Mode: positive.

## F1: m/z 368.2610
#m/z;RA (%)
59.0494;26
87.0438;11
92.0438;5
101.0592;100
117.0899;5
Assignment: C17H38NO7+; most likely C17H34O7 as [M+NH4]+. No structure assigned. Eluted at 3.8 min.
Peak formulas, by exact mass: 117.0899 = C6H13O2+; 101.0592 = C5H9O2+; 87.0438 = C4H7O2+; 59.0494 = C3H7O+

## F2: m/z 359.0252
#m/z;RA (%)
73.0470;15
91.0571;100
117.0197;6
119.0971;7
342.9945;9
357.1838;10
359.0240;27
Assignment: Not annotated. Eluted at 6.5 min.

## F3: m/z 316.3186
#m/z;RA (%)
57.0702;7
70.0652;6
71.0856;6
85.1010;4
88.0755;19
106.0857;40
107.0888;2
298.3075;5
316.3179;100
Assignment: Ion formula C19H42NO2+; adduct and structure open. Eluted at 14.3 min.
Peak formulas, by exact mass: 316.3179 = C19H42NO2+ precursor; 298.3075 = C19H40NO+; 85.1010 = C6H13+; 71.0856 = C5H11+; 57.0702 = C4H9+

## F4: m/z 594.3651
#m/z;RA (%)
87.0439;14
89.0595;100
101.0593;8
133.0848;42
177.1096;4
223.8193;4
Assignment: C25H56NO14+; most likely C25H52O14 as [M+NH4]+. No structure assigned. Class: Glycerolipids. Eluted at 9.2 min.
Ranked candidates for C25H52O14 [M+NH4]+: OCCOCCOCCOCCOCCOCCOCC(O)COCCOCCOCCOCCOCCO (in silico) 0.07; OCCOCCOCCOCCOCCOCCOCCOCCOCCOCCOCCOCC(O)CO (in silico) 0.05; COC(O)COCCOCCOCCOCCOCCOCCOCCOCCOCCOCCOCCO 0.04; OCCOCCOCCOCCOCCOCCOCCOCC(O)COCCOCCOCCOCCO (in silico) 0.03; not listed 0.81
Peak formulas, by exact mass: 133.0848 = C6H13O3+; 101.0593 = C5H9O2+; 89.0595 = C4H9O2+; 87.0439 = C4H7O2+

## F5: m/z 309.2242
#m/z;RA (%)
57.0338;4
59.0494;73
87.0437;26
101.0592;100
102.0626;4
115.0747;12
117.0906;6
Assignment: C15H33O6+; most likely C15H32O6 as [M+H]+. No structure assigned. Class: Organooxygen compounds. Eluted at 2.9 min.
Ranked candidates for C15H32O6 [M+H]+: PPG (5), CC(O)COC(C)COC(C)COC(C)COC(C)CO 0.08; CC(O)COC(C)COCC(C)OCC(C)OCC(C)O 0.04; not listed 0.88
Peak formulas, by exact mass: 117.0906 = C6H13O2+; 115.0747 = C6H11O2+; 101.0592 = C5H9O2+; 87.0437 = C4H7O2+; 59.0494 = C3H7O+; 57.0338 = C3H5O+

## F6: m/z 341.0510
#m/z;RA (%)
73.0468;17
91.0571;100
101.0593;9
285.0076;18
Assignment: No confident match or formula. Eluted at 7.1 min.

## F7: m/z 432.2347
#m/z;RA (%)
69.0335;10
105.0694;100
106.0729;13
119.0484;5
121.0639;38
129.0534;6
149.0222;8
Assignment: C24H34NO6+; most likely C24H30O6 as [M+NH4]+. No structure assigned. Eluted at 13.9 min.
Peak formulas, by exact mass: 149.0222 = C8H5O3+; 129.0534 = C6H9O3+; 121.0639 = C8H9O+; 119.0484 = C8H7O+; 105.0694 = C8H9+; 69.0335 = C4H5O+

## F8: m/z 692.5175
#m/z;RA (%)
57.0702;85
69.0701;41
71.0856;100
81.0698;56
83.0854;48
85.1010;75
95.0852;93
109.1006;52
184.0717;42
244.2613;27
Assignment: Ion formula C37H75NO8P+; adduct and structure open. Eluted at 13.2 min.
Peak formulas, by exact mass: 244.2613 = C15H34NO+; 184.0717 = C5H15NO4P+; 109.1006 = C8H13+; 95.0852 = C7H11+; 85.1010 = C6H13+; 83.0854 = C6H11+; 81.0698 = C6H9+; 71.0856 = C5H11+; 69.0701 = C5H9+; 57.0702 = C4H9+

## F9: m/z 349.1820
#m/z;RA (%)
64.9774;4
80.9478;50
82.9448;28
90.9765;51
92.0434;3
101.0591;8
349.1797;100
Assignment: Unknown. Eluted at 2.2 min.

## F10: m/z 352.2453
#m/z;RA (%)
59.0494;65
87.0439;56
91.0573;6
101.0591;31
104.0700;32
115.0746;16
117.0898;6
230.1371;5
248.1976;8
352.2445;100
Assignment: Ion formula C20H34NO4+; adduct and structure open. Eluted at 13.2 min.
Peak formulas, by exact mass: 352.2445 = C20H34NO4+ precursor; 230.1371 = C11H20NO4+; 117.0898 = C6H13O2+; 115.0746 = C6H11O2+; 104.0700 = C4H10NO2+; 101.0591 = C5H9O2+; 87.0439 = C4H7O2+; 59.0494 = C3H7O+

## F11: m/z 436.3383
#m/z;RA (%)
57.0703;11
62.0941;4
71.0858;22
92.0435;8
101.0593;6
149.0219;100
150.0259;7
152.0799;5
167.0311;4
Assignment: C26H46NO4+; most likely C26H42O4 as [M+NH4]+. No structure assigned. Class: Benzene and substituted derivatives. Eluted at 7.8 min.
Ranked candidates for C26H42O4 [M+NH4]+: Dinonyl phthalate, CCCCCCCCCOC(=O)c1ccccc1C(=O)OCCCCCCCCC 0.11; Octyl decyl phthalate, CCCCCCCCCCOC(=O)c1ccccc1C(=O)OCCCCCCCC 0.05; 1-O-heptyl 2-O-undecyl benzene-1,2-dicarboxylate, CCCCCCCCCCCOC(=O)c1ccccc1C(=O)OCCCCCCC 0.04; bis(2-ethylheptyl) benzene-1,2-dicarboxylate, CCCCCC(CC)COC(=O)c1ccccc1C(=O)OCC(CC)CCCCC 0.03; not listed 0.77
Peak formulas, by exact mass: 149.0219 = C8H5O3+; 101.0593 = C5H9O2+; 71.0858 = C5H11+; 57.0703 = C4H9+

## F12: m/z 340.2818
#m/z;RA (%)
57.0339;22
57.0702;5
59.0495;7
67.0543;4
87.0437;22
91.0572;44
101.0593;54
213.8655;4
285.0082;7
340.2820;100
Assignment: Ion formula C20H38NO3+; adduct and structure open. Eluted at 14.8 min.
Peak formulas, by exact mass: 340.2820 = C20H38NO3+ precursor; 101.0593 = C5H9O2+; 87.0437 = C4H7O2+; 67.0543 = C5H7+; 59.0495 = C3H7O+; 57.0702 = C4H9+; 57.0339 = C3H5O+

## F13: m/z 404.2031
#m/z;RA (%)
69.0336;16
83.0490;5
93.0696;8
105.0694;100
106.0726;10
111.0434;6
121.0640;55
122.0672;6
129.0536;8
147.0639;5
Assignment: C22H30NO6+; most likely C22H26O6 as [M+NH4]+. No structure assigned. Eluted at 14.1 min.
Ranked candidates for C22H26O6 [M+NH4]+: Cc1ccc(C2OC3COC(c4ccc(C)cc4)OC3C(C(O)CO)O2)cc1 0.47; Cc1ccc(C2OCC(C(O)C(O)C3COC(c4ccc(C)cc4)O3)O2)cc1 0.09; Cc1ccccc1C1OC2COC(c3ccccc3C)OC2C(C(O)CO)O1 0.04; Cc1ccc(C2OCC(C3OC(c4ccc(C)cc4)OC3C(O)CO)O2)cc1 0.03; not listed 0.37
Peak formulas, by exact mass: 147.0639 = C6H11O4+; 129.0536 = C6H9O3+; 121.0640 = C8H9O+; 111.0434 = C6H7O2+; 105.0694 = C8H9+; 93.0696 = C7H9+; 83.0490 = C5H7O+; 69.0336 = C4H5O+

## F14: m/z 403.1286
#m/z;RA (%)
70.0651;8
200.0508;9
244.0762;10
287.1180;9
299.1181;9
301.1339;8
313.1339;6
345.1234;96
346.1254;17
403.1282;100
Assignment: Neutral formula C14H24N2O10 ([M+Na]+); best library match EGTA, SMILES O=C(O)CN(CCOCCOCCN(CC(=O)O)CC(=O)O)CC(=O)O. Eluted at 2.9 min.
Peak formulas, by exact mass: 403.1282 = C14H24N2NaO10+ precursor; 345.1234 = C12H22N2NaO8+; 313.1339 = C12H22N2NaO6+; 301.1339 = C11H22N2NaO6+; 299.1181 = C11H20N2NaO6+; 200.0508 = C6H11NNaO5+; 70.0651 = C4H8N+

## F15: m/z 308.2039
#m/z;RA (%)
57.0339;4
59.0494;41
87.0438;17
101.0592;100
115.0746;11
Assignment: Ion formula C14H30NO6+; adduct and structure open. Eluted at 3.4 min.
Peak formulas, by exact mass: 115.0746 = C6H11O2+; 101.0592 = C5H9O2+; 87.0438 = C4H7O2+; 59.0494 = C3H7O+; 57.0339 = C3H5O+

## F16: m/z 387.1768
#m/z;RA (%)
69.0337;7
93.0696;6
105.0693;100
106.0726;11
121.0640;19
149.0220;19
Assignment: Ion formula C22H27O6+; adduct and structure open. Eluted at 14.1 min.
Peak formulas, by exact mass: 149.0220 = C8H5O3+; 121.0640 = C8H9O+; 105.0693 = C8H9+; 93.0696 = C7H9+; 69.0337 = C4H5O+

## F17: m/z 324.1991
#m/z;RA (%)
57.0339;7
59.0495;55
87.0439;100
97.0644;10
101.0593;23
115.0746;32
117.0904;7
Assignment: C14H30NO7+; most likely C14H26O7 as [M+NH4]+. No structure assigned. Eluted at 3.1 min.
Peak formulas, by exact mass: 117.0904 = C6H13O2+; 115.0746 = C6H11O2+; 101.0593 = C5H9O2+; 97.0644 = C6H9O+; 87.0439 = C4H7O2+; 59.0495 = C3H7O+; 57.0339 = C3H5O+

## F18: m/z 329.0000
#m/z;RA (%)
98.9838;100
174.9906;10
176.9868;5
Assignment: C10H14KN2O4S2+; most likely C10H14N2O4S2 as [M+K]+. No structure assigned. Class: Benzene and substituted derivatives. Eluted at 3.1 min.
Peak formulas, by exact mass: 176.9868 = C6H6KN2S+; 98.9838 = C2H4KO2+

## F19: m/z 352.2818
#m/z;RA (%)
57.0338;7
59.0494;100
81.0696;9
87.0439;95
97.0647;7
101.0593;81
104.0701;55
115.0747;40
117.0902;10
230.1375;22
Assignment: C21H38NO3+; most likely C21H37NO3 as [M+H]+. No structure assigned. Eluted at 13.6 min.
Peak formulas, by exact mass: 117.0902 = C6H13O2+; 115.0747 = C6H11O2+; 104.0701 = C4H10NO2+; 101.0593 = C5H9O2+; 97.0647 = C6H9O+; 87.0439 = C4H7O2+; 81.0696 = C6H9+; 59.0494 = C3H7O+; 57.0338 = C3H5O+

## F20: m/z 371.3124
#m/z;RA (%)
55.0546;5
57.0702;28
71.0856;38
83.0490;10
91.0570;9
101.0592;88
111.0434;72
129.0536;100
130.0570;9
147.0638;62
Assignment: [M+H]+, C22H42O4, CCCCC(CC)COC(=O)CCCCC(=O)OCC(CC)CCCC, Di(2-ethylhexyl) adipate [level 2]. Class: Lipids and lipid-like molecules / Fatty Acyls. Eluted at 3.1 min.
Peak formulas, by exact mass: 147.0638 = C6H11O4+; 129.0536 = C6H9O3+; 111.0434 = C6H7O2+; 101.0592 = C5H9O2+; 83.0490 = C5H7O+; 71.0856 = C5H11+; 57.0702 = C4H9+ from *CCCC; 55.0546 = C4H7+

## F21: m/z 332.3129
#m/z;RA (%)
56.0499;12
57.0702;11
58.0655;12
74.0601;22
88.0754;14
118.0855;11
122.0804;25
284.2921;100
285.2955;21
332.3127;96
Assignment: Ion formula C19H42NO3+; adduct and structure open. Class: Organonitrogen compounds. Eluted at 14.5 min.
Peak formulas, by exact mass: 332.3127 = C19H42NO3+ precursor; 284.2921 = C18H38NO+; 122.0804 = C4H12NO3+; 118.0855 = C5H12NO2+; 88.0754 = C4H10NO+; 74.0601 = C3H8NO+; 58.0655 = C3H8N+; 57.0702 = C4H9+; 56.0499 = C3H6N+

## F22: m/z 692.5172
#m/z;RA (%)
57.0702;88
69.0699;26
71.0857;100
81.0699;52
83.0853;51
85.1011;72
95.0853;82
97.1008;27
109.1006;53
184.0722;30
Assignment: Ion formula C37H75NO8P+; adduct and structure open. Class: Glycerophospholipids. Eluted at 2.0 min.
Peak formulas, by exact mass: 184.0722 = C5H15NO4P+; 109.1006 = C8H13+; 97.1008 = C7H13+; 95.0853 = C7H11+; 85.1011 = C6H13+; 83.0853 = C6H11+; 81.0699 = C6H9+; 71.0857 = C5H11+; 69.0699 = C5H9+; 57.0702 = C4H9+

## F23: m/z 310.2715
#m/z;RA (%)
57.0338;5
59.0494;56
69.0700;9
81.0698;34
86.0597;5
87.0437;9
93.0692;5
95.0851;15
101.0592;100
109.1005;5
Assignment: Ion formula C19H36NO2+; adduct and structure open. Eluted at 13.8 min.
Peak formulas, by exact mass: 109.1005 = C8H13+; 101.0592 = C5H9O2+; 95.0851 = C7H11+; 93.0692 = C7H9+; 87.0437 = C4H7O2+; 86.0597 = C4H8NO+; 81.0698 = C6H9+; 69.0700 = C5H9+; 59.0494 = C3H7O+; 57.0338 = C3H5O+

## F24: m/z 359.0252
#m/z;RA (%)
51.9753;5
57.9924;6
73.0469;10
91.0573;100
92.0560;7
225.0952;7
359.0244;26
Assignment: No annotation. Eluted at 7.7 min.

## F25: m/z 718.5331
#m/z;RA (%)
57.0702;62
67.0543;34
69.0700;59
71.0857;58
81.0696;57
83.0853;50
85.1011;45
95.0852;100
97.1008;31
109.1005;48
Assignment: Lipid PE 34:1 (C39H76NO8P, [M+H]+); chains and positions are not fixed. Eluted at 13.2 min.
Peak formulas, by exact mass: 109.1005 = C8H13+; 97.1008 = C7H13+; 95.0852 = C7H11+; 85.1011 = C6H13+; 83.0853 = C6H11+; 81.0696 = C6H9+; 71.0857 = C5H11+; 69.0700 = C5H9+; 67.0543 = C5H7+; 57.0702 = C4H9+

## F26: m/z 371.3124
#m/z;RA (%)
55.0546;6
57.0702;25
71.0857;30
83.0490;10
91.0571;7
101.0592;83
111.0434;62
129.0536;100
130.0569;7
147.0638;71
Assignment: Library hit: Di(2-ethylhexyl) adipate; C22H42O4; [M+H]+; CCCCC(CC)COC(=O)CCCCC(=O)OCC(CC)CCCC. Eluted at 3.5 min.
Peak formulas, by exact mass: 147.0638 = C6H11O4+; 129.0536 = C6H9O3+; 111.0434 = C6H7O2+; 101.0592 = C5H9O2+; 83.0490 = C5H7O+; 71.0857 = C5H11+; 57.0702 = C4H9+ from *CCCC; 55.0546 = C4H7+

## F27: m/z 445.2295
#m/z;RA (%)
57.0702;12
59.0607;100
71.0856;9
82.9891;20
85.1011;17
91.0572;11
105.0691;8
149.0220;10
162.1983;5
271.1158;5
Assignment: Ion formula C24H33N2O6+; adduct and structure open. Another ion of the same compound would help confirm this. Eluted at 14.2 min.
Peak formulas, by exact mass: 271.1158 = C13H19O6+; 149.0220 = C8H5O3+; 105.0691 = C8H9+; 85.1011 = C6H13+; 71.0856 = C5H11+; 59.0607 = C2H7N2+; 57.0702 = C4H9+

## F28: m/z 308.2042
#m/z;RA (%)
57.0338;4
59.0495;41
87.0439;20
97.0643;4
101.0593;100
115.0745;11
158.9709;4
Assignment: Ion formula C14H30NO6+; adduct and structure open. Eluted at 3.1 min.
Peak formulas, by exact mass: 115.0745 = C6H11O2+; 101.0593 = C5H9O2+; 97.0643 = C6H9O+; 87.0439 = C4H7O2+; 59.0495 = C3H7O+; 57.0338 = C3H5O+

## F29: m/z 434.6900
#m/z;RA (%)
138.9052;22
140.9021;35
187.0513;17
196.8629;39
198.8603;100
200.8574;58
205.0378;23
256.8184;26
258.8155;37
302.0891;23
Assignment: No confident match or formula. Eluted at 2.6 min.

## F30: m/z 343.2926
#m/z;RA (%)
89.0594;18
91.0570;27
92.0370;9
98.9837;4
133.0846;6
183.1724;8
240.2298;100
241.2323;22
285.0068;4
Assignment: Ion formula C19H39N2O3+; adduct and structure open. Class: Carboxylic acids and derivatives. Eluted at 13.0 min.
Peak formulas, by exact mass: 240.2298 = C15H30NO+; 183.1724 = C12H23O+

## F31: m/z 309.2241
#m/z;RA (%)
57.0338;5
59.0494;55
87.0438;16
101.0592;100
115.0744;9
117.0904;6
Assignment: C15H33O6+; most likely C15H32O6 as [M+H]+. No structure assigned. Class: Organooxygen compounds. Eluted at 5.8 min.
Ranked candidates for C15H32O6 [M+H]+: PPG (5), CC(O)COC(C)COC(C)COC(C)COC(C)CO 0.08; CC(O)COC(C)COCC(C)OCC(C)OCC(C)O 0.04; not listed 0.88
Peak formulas, by exact mass: 117.0904 = C6H13O2+; 115.0744 = C6H11O2+; 101.0592 = C5H9O2+; 87.0438 = C4H7O2+; 59.0494 = C3H7O+; 57.0338 = C3H5O+

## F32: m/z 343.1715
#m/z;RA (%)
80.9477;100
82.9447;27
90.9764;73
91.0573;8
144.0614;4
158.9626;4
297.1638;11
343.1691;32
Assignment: Unassigned. Eluted at 2.2 min.

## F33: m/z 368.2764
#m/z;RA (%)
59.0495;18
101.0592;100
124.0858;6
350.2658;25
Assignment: Ion formula C21H38NO4+; adduct and structure open. Eluted at 13.3 min.
Peak formulas, by exact mass: 350.2658 = C21H36NO3+; 101.0592 = C5H9O2+; 59.0495 = C3H7O+

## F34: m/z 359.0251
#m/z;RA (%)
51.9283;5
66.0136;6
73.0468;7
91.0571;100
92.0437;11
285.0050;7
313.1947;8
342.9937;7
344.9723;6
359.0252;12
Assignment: Not annotated. Eluted at 5.8 min.

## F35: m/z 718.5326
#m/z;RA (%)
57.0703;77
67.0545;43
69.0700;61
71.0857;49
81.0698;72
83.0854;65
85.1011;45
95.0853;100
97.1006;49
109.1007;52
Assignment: Ion formula C39H77NO8P+; adduct and structure open. Class: Glycerophospholipids. Eluted at 2.0 min.
Peak formulas, by exact mass: 109.1007 = C8H13+; 97.1006 = C7H13+; 95.0853 = C7H11+; 85.1011 = C6H13+; 83.0854 = C6H11+; 81.0698 = C6H9+; 71.0857 = C5H11+; 69.0700 = C5H9+; 67.0545 = C5H7+; 57.0703 = C4H9+

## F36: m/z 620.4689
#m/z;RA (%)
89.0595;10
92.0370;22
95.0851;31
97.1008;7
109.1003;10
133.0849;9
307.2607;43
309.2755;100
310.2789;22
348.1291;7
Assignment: C33H66NO9+; most likely C33H62O9 as [M+NH4]+. No structure assigned. Eluted at 2.0 min.
Ranked candidates for C33H62O9 [M+NH4]+: CCCCCCCCC=CCCCCCCCC(=O)OCCOCC(OCCO)C1CCC(OCCO)C1OCCO 0.11; not listed 0.89
Peak formulas, by exact mass: 309.2755 = C20H37O2+; 307.2607 = C20H35O2+; 109.1003 = C8H13+; 97.1008 = C7H13+; 95.0851 = C7H11+

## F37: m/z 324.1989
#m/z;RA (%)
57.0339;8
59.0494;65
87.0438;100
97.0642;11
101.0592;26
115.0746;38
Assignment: C14H30NO7+; most likely C14H26O7 as [M+NH4]+. No structure assigned. Eluted at 3.6 min.
Peak formulas, by exact mass: 115.0746 = C6H11O2+; 101.0592 = C5H9O2+; 97.0642 = C6H9O+; 87.0438 = C4H7O2+; 59.0494 = C3H7O+; 57.0339 = C3H5O+

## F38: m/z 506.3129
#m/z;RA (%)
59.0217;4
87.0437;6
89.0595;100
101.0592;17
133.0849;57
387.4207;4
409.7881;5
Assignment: C21H48NO12+; most likely C21H44O12 as [M+NH4]+. No structure assigned. Eluted at 8.9 min.
Ranked candidates for C21H44O12 [M+NH4]+: OCCOCCOCCOCCOCCOCC(O)COCCOCCOCCOCCO (in silico) 0.06; OCCOCCOCCOCCOCCOCCOCC(O)COCCOCCOCCO (in silico) 0.06; not listed 0.88
Peak formulas, by exact mass: 133.0849 = C6H13O3+; 101.0592 = C5H9O2+; 89.0595 = C4H9O2+; 87.0437 = C4H7O2+

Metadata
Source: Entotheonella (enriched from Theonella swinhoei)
MS platform: Q Exactive
Study: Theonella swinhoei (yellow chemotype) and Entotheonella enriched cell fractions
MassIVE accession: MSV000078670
